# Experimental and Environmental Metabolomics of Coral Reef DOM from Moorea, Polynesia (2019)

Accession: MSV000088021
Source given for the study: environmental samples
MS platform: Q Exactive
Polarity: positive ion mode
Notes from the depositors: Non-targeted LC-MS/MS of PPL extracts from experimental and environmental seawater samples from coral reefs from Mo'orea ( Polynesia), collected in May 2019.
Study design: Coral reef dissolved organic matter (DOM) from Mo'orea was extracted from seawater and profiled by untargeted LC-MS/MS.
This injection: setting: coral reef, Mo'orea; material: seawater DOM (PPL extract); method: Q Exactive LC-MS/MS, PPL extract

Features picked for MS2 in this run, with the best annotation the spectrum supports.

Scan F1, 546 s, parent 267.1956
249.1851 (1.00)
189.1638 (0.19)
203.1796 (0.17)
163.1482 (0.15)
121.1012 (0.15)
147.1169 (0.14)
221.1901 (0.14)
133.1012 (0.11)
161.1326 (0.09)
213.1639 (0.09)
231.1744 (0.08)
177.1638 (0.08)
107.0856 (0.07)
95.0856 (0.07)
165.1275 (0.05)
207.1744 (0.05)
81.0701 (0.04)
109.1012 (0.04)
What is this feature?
Likely formula C16H26O3 ([M+H]+, ion C16H27O3+).
Annotated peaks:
249.1851 C16H25O2+
231.1744 C16H23O+
221.1901 C15H25O+
213.1639 C16H21+
207.1744 C14H23O+
203.1796 C15H23+
189.1638 C14H21+
177.1638 C13H21+
165.1275 C11H17O+
163.1482 C12H19+
161.1326 C12H17+
147.1169 C11H15+
109.1012 C8H13+
107.0856 C8H11+
95.0856 C7H11+
81.0701 C6H9+

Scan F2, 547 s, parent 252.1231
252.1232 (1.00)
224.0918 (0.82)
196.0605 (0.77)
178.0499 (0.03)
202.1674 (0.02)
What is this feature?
Ion formula C13H18NO4+; adduct and structure open. Likely class: Pyridines and derivatives.
Annotated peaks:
252.1232 C13H18NO4+ precursor
224.0918 C11H14NO4+
196.0605 C9H10NO4+

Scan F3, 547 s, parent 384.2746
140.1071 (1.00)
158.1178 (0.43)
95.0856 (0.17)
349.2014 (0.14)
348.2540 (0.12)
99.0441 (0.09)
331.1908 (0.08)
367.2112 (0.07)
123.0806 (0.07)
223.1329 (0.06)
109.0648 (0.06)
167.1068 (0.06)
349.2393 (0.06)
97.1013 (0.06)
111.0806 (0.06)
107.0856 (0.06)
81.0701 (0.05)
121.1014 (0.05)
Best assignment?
Likely formula C21H37NO5 ([M+H]+, ion C21H38NO5+).
Annotated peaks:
348.2540 C21H34NO3+
223.1329 C13H19O3+
167.1068 C10H15O2+
158.1178 C8H16NO2+
140.1071 C8H14NO+
111.0806 C7H11O+
109.0648 C7H9O+
107.0856 C8H11+
99.0441 C5H7O2+
97.1013 C7H13+
95.0856 C7H11+
81.0701 C6H9+
